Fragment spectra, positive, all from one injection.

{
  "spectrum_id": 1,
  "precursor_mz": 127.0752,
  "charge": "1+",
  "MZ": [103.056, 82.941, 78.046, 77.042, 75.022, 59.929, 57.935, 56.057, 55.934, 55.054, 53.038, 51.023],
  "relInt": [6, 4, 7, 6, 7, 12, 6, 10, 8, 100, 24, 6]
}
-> The ion is C7H11O2+. RT = 0.8 min.
Assigned peaks: 51.023 = C4H3+ (C3H8O2 lost); 53.038 = C4H5+ (C3H6O2 lost); 55.054 = C4H7+ (C3H4O2 lost)
Chance of each structure for C7H10O2 [M+H]+: 0.09 ethenyl 3-methylbut-2-enoate, C=COC(=O)C=C(C)C; 0.05 2-methylprop-1-enyl prop-2-enoate, C=CC(=O)OC=C(C)C; 0.86 other

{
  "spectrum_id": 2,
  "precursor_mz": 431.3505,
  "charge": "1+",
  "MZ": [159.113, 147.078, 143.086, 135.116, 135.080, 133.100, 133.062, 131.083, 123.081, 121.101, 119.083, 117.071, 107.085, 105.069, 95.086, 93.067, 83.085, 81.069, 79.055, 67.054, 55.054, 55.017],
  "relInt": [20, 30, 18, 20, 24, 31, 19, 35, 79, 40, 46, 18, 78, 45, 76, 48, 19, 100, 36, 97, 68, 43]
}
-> Best ion formula, uncertain: C28H47O3+. RT = 4.2 min.
Assigned peaks: 55.017 = C3H3O+; 55.054 = C4H7+; 67.054 = C5H7+; 79.055 = C6H7+; 81.069 = C6H9+; 83.085 = C6H11+; 95.086 = C7H11+; 105.069 = C8H9+; 107.085 = C8H11+; 117.071 = C9H9+; 121.101 = C9H13+; 123.081 = C8H11O+; 133.100 = C10H13+; 135.080 = C9H11O+; 135.116 = C10H15+; 143.086 = C11H11+

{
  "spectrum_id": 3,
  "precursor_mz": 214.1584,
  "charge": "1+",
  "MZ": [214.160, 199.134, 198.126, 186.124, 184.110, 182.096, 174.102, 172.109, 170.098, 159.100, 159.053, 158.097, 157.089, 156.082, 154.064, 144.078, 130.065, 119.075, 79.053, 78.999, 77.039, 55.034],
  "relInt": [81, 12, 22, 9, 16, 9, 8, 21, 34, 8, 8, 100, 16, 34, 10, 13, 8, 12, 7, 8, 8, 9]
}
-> The ion is C15H20N+. RT = 1.2 min.
Assigned peaks: 77.039 = C6H5+; 79.053 = C6H7+; 130.065 = C9H8N+ (C6H12 lost); 158.097 = C11H12N+ (C4H8 lost); 184.110 = C13H14N+ (C2H6 lost); 198.126 = C14H16N+ (CH4 lost); 214.160 = C15H20N+ (precursor)
Chance of each structure for C15H19N [M+H]+: 0.06 Herbindole A, Cc1c2c(c3[nH]ccc3c1C)C(C)CC2C; 0.06 2-(1,7,7-trimethyl-2-bicyclo[2.2.1]hept-2-enyl)pyridine, CC12CCC(C=C1c1ccccn1)C2(C)C; 0.03 Cc1ccc2c(n1)CC1C=CC2(C)C1(C)C (in silico); 0.85 other

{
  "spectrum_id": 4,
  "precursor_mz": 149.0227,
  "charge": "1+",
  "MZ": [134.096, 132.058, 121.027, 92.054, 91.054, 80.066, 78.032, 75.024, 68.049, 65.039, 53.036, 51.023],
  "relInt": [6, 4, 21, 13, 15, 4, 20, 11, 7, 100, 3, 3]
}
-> The ion is C8H5O3+. RT = 4.6 min.
Assigned peaks: 65.039 = C5H5+ (C3O3 lost); 121.027 = C7H5O2+ (CO lost)

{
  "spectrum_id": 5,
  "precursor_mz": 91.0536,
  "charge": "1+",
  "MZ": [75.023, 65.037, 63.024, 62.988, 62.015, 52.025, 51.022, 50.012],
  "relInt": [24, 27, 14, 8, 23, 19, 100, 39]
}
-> The ion is C7H7+. RT = 1.4 min.
Assigned peaks: 51.022 = C4H3+ (C3H4 lost); 63.024 = C5H3+ (C2H4 lost)

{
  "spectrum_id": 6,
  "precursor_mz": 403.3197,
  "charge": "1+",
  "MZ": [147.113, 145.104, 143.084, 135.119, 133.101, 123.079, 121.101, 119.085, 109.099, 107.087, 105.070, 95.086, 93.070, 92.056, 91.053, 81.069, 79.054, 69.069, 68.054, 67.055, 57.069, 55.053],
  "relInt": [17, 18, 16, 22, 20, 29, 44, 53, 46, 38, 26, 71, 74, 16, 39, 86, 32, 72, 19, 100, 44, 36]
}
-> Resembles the [M+H]+ spectrum of Ergosterol peroxide (CC(C)C(C)C=CC(C)C1CCC2C1(C)CCC1C23C=CC2(CC(O)CCC12C)OO3, m/z 429.3363); the precursor differs by -C2H2. Ion C26H43O3+, neutral C26H42O3. The formula is firmer than the structure. RT = 3.6 min.
Assigned peaks: 55.053 = C4H7+; 57.069 = C4H9+; 67.055 = C5H7+; 69.069 = C5H9+; 79.054 = C6H7+; 81.069 = C6H9+; 91.053 = C7H7+; 93.070 = C7H9+; 95.086 = C7H11+; 105.070 = C8H9+; 107.087 = C8H11+; 119.085 = C9H11+; 121.101 = C9H13+; 133.101 = C10H13+; 143.084 = C11H11+

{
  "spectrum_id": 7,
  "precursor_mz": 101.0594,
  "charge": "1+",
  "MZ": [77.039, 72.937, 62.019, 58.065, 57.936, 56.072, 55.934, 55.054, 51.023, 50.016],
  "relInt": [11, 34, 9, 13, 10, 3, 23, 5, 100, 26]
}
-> Ion C5H9O2+, likely [M+H]+ of C5H8O2; structure open. RT = 0.6 min.
Assigned peaks: 51.023 = C4H3+ (CH6O2 lost); 55.054 = C4H7+ (CH2O2 lost)
Chance of each structure for C5H8O2 [M+H]+: 0.05 Gamma-Valerolactone, CC1CCC(=O)O1; 0.04 3,3-Dimethylacrylic acid, CC(C)=CC(=O)O; 0.04 Tiglic acid, CC=C(C)C(=O)O; 0.87 other

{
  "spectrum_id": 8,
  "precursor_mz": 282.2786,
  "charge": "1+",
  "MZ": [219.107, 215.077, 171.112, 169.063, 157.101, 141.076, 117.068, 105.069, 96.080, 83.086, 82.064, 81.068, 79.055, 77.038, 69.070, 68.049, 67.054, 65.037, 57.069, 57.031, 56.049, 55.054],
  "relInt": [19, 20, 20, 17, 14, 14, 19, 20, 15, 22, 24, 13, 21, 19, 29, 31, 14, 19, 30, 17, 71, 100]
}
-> The ion is C18H36NO+. RT = 3.0 min.
Assigned peaks: 55.054 = C4H7+; 56.049 = C3H6N+; 57.069 = C4H9+; 65.037 = C5H5+; 67.054 = C5H7+; 68.049 = C4H6N+; 69.070 = C5H9+; 77.038 = C6H5+; 79.055 = C6H7+; 81.068 = C6H9+; 82.064 = C5H8N+; 83.086 = C6H11+; 96.080 = C6H10N+; 105.069 = C8H9+
Chance of each structure for C18H35NO [M+H]+: 0.09 N-cyclooctadecylidenehydroxylamine, ON=C1CCCCCCCCCCCCCCCCC1; 0.04 CCCCCCCCC=CCCCCCCCC=NO (in silico); 0.87 other

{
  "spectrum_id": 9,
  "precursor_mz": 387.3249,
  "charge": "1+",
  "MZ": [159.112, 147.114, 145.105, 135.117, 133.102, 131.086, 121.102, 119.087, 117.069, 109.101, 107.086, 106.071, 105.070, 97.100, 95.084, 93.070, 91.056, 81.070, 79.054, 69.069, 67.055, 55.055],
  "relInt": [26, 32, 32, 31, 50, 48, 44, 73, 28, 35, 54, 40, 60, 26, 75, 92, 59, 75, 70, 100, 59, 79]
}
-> The ion is C26H43O2+. RT = 3.6 min.
Assigned peaks: 55.055 = C4H7+; 67.055 = C5H7+; 69.069 = C5H9+; 79.054 = C6H7+; 81.070 = C6H9+; 93.070 = C7H9+; 97.100 = C7H13+; 105.070 = C8H9+; 107.086 = C8H11+; 109.101 = C8H13+; 117.069 = C9H9+; 121.102 = C9H13+; 131.086 = C10H11+; 133.102 = C10H13+; 135.117 = C10H15+

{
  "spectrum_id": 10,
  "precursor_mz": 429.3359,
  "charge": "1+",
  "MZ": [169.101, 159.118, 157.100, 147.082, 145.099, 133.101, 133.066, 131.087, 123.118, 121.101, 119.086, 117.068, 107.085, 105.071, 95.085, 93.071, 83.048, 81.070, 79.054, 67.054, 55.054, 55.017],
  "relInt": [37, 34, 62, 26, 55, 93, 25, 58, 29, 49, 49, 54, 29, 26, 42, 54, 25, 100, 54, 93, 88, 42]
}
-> Ion C28H45O3+, likely [M+H]+ of C28H44O3; structure open. RT = 3.7 min.
Assigned peaks: 55.017 = C3H3O+; 55.054 = C4H7+; 67.054 = C5H7+; 79.054 = C6H7+; 81.070 = C6H9+; 83.048 = C5H7O+; 93.071 = C7H9+; 95.085 = C7H11+; 105.071 = C8H9+; 107.085 = C8H11+; 117.068 = C9H9+; 119.086 = C9H11+; 121.101 = C9H13+; 133.066 = C9H9O+; 133.101 = C10H13+; 157.100 = C12H13+; 169.101 = C13H13+

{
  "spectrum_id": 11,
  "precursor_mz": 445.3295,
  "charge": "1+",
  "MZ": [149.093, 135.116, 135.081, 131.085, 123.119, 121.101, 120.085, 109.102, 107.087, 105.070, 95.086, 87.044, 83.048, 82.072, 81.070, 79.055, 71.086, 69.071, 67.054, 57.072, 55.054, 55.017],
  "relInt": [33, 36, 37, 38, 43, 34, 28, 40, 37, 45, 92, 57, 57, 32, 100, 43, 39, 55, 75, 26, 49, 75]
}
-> Best ion formula, uncertain: C28H45O4+. RT = 3.8 min.
Assigned peaks: 55.017 = C3H3O+; 55.054 = C4H7+; 67.054 = C5H7+; 69.071 = C5H9+; 71.086 = C5H11+; 79.055 = C6H7+; 81.070 = C6H9+; 83.048 = C5H7O+; 87.044 = C4H7O2+; 95.086 = C7H11+; 105.070 = C8H9+; 107.087 = C8H11+; 109.102 = C8H13+; 121.101 = C9H13+; 131.085 = C10H11+; 135.081 = C9H11O+; 135.116 = C10H15+

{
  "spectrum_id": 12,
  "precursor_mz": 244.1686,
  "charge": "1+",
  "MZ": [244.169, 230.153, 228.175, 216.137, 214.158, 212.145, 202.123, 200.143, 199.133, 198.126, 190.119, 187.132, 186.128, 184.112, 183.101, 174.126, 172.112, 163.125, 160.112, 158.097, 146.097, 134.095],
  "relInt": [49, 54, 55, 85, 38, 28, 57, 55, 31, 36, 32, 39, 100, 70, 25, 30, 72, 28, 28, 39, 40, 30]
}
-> Best ion formula, uncertain: C16H22NO+. RT = 1.2 min.
Assigned peaks: 146.097 = C10H12N+ (C6H10O lost); 158.097 = C11H12N+ (C5H10O lost); 160.112 = C11H14N+ (C5H8O lost); 172.112 = C12H14N+ (C4H8O lost); 174.126 = C12H16N+ (C4H6O lost); 184.112 = C13H14N+ (C3H8O lost); 186.128 = C13H16N+ (C3H6O lost); 198.126 = C14H16N+ (C2H6O lost); 200.143 = C14H18N+ (C2H4O lost); 202.123 = C13H16NO+ (C3H6 lost); 212.145 = C15H18N+ (CH4O lost); 214.158 = C15H20N+ (CH2O lost); 216.137 = C14H18NO+ (C2H4 lost); 230.153 = C15H20NO+ (CH2 lost); 244.169 = C16H22NO+ (precursor)

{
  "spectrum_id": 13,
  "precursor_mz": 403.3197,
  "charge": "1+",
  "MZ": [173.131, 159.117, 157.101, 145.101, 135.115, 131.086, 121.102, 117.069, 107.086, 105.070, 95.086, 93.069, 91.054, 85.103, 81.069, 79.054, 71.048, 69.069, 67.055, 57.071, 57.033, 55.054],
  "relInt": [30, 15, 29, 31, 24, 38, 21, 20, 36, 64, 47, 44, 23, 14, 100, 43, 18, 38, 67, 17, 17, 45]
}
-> Level 3: related to the [M+H]+ ion of Ergosterol peroxide, CC(C)C(C)C=CC(C)C1CCC2C1(C)CCC1C23C=CC2(CC(O)CCC12C)OO3, with -C2H2 (-26.0157 Da). Likely C26H42O3, observed as [M+H]+. The formula is firmer than the structure. RT = 3.0 min.
Assigned peaks: 55.054 = C4H7+; 57.071 = C4H9+; 67.055 = C5H7+; 69.069 = C5H9+; 71.048 = C4H7O+; 79.054 = C6H7+; 81.069 = C6H9+; 91.054 = C7H7+; 93.069 = C7H9+; 95.086 = C7H11+; 105.070 = C8H9+; 107.086 = C8H11+; 117.069 = C9H9+; 121.102 = C9H13+; 131.086 = C10H11+; 135.115 = C10H15+; 145.101 = C11H13+; 157.101 = C12H13+; 159.117 = C12H15+

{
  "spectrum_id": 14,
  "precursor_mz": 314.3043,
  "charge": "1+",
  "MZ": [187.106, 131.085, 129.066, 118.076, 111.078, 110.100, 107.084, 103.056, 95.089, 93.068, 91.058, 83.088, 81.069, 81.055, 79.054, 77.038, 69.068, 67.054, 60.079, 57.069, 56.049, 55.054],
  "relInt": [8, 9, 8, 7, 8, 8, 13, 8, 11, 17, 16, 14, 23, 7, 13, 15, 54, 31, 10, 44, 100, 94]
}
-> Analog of SPB 18:1;O2; mass difference +14.0157, +CH2. Ion C19H40NO2+, neutral C19H39NO2. Treat the relationship as a lead only. RT = 3.1 min.
Assigned peaks: 55.054 = C4H7+; 56.049 = C3H6N+; 57.069 = C4H9+; 67.054 = C5H7+; 69.068 = C5H9+; 79.054 = C6H7+; 81.069 = C6H9+; 93.068 = C7H9+; 107.084 = C8H11+

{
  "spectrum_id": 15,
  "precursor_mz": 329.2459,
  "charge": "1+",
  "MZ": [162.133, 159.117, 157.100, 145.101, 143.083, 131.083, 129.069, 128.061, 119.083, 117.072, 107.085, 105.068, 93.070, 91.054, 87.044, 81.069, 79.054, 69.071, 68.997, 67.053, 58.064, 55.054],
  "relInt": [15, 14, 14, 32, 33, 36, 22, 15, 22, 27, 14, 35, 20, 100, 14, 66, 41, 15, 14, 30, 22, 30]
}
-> The ion is C22H33O2+. RT = 3.8 min.
Assigned peaks: 55.054 = C4H7+; 67.053 = C5H7+; 68.997 = C3HO2+; 69.071 = C5H9+; 79.054 = C6H7+; 81.069 = C6H9+; 87.044 = C4H7O2+; 91.054 = C7H7+; 93.070 = C7H9+; 105.068 = C8H9+; 107.085 = C8H11+; 129.069 = C10H9+; 145.101 = C11H13+; 157.100 = C12H13+; 159.117 = C12H15+

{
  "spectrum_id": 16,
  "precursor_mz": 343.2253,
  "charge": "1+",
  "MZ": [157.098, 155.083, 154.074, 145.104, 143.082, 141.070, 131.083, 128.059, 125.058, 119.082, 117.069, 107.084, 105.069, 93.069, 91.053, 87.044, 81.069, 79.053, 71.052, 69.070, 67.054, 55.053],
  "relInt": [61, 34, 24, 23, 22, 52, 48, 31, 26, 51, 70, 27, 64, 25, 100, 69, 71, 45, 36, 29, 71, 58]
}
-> The ion is C22H31O3+. RT = 3.2 min.
Assigned peaks: 55.053 = C4H7+; 67.054 = C5H7+; 69.070 = C5H9+; 79.053 = C6H7+; 81.069 = C6H9+; 87.044 = C4H7O2+; 91.053 = C7H7+; 93.069 = C7H9+; 105.069 = C8H9+; 117.069 = C9H9+; 141.070 = C11H9+

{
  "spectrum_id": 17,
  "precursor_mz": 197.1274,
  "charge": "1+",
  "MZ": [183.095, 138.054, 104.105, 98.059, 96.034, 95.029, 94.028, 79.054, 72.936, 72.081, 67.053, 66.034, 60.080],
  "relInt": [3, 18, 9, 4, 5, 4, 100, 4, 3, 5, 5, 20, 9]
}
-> The ion is C10H17N2O2+. RT = 0.6 min.
Assigned peaks: 60.080 = C3H10N+; 66.034 = C4H4N+; 67.053 = C5H7+; 72.081 = C4H10N+; 79.054 = C6H7+; 94.028 = C5H4NO+; 138.054 = C7H8NO2+ (C3H9N lost)
Chance of each structure for C10H17N2O2 [M]+: 0.35 trimethyl-[2-(1H-pyrrole-2-carbonyloxy)ethyl]azanium, C[N+](C)(C)CCOC(=O)c1ccc[nH]1; 0.65 other

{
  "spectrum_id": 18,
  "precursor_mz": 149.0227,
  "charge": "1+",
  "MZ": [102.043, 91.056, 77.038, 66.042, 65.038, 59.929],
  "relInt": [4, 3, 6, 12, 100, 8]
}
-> The ion is C8H5O3+. RT = 3.5 min.
Assigned peaks: 65.038 = C5H5+ (C3O3 lost); 77.038 = C6H5+ (C2O3 lost)

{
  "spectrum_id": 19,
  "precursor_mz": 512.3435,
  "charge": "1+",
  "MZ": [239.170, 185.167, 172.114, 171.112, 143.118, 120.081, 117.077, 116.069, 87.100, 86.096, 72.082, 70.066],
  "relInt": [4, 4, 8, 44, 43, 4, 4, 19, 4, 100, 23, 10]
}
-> The ion is C25H46N5O6+. RT = 1.4 min.
Assigned peaks: 70.066 = C4H8N+; 72.082 = C4H10N+; 86.096 = C5H12N+; 120.081 = C8H10N+; 143.118 = C7H15N2O+; 171.112 = C8H15N2O2+

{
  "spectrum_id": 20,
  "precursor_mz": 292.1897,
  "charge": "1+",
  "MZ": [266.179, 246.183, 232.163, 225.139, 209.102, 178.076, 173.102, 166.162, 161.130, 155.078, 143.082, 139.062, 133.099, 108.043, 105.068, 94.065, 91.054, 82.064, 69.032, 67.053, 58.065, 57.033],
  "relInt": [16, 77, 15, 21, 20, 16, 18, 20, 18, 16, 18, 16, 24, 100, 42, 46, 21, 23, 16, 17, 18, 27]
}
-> Ion C17H26NO3+, likely [M+H]+ of C17H25NO3; structure open. RT = 2.6 min.
Assigned peaks: 57.033 = C3H5O+; 58.065 = C3H8N+; 67.053 = C5H7+; 69.032 = C4H5O+; 82.064 = C5H8N+; 91.054 = C7H7+; 94.065 = C6H8N+; 108.043 = C6H6NO+; 246.183 = C16H24NO+ (CH2O2 lost)

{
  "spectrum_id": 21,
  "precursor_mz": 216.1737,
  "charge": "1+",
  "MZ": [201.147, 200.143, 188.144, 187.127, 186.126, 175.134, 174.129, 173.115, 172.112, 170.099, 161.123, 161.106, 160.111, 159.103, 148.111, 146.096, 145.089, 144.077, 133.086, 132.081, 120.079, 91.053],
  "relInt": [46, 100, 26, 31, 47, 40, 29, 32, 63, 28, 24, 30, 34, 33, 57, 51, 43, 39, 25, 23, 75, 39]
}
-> The ion is C15H22N+. RT = 1.5 min.
Assigned peaks: 91.053 = C7H7+; 120.079 = C8H10N+ (C7H12 lost); 132.081 = C9H10N+ (C6H12 lost); 146.096 = C10H12N+ (C5H10 lost); 148.111 = C10H14N+ (C5H8 lost); 160.111 = C11H14N+ (C4H8 lost); 172.112 = C12H14N+ (C3H8 lost); 174.129 = C12H16N+ (C3H6 lost); 186.126 = C13H16N+ (C2H6 lost); 188.144 = C13H18N+ (C2H4 lost); 200.143 = C14H18N+ (CH4 lost)

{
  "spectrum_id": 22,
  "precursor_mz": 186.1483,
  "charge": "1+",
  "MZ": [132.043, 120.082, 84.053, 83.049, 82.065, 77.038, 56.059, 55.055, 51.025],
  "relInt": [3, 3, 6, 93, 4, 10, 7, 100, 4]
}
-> The ion is C10H20NO2+. RT = 0.8 min.
Assigned peaks: 55.055 = C4H7+; 77.038 = C6H5+; 83.049 = C5H7O+

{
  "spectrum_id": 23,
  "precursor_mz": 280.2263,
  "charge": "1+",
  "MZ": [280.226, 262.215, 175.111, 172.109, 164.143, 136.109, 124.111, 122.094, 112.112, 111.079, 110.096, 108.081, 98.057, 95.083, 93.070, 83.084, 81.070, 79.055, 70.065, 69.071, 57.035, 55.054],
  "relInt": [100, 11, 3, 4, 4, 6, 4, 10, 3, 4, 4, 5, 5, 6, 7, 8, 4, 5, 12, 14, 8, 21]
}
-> Best ion formula, uncertain: C17H30NO2+. RT = 1.0 min.
Assigned peaks: 55.054 = C4H7+; 69.071 = C5H9+; 70.065 = C4H8N+; 79.055 = C6H7+; 81.070 = C6H9+; 83.084 = C6H11+; 93.070 = C7H9+; 108.081 = C7H10N+; 110.096 = C7H12N+; 111.079 = C7H11O+; 112.112 = C7H14N+; 124.111 = C8H14N+; 164.143 = C11H18N+; 262.215 = C17H28NO+ (H2O lost); 280.226 = C17H30NO2+ (precursor)

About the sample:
Study organism: Marine sponges, algae and tunicates
Study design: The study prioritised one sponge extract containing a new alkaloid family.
Extract: n-BuOH partition of EtOH extract
Material: marine sponge n-BuOH extract
Method: UPLC-QTOF MS/MS, Agilent 6545
Title: Marine Specimens Lab
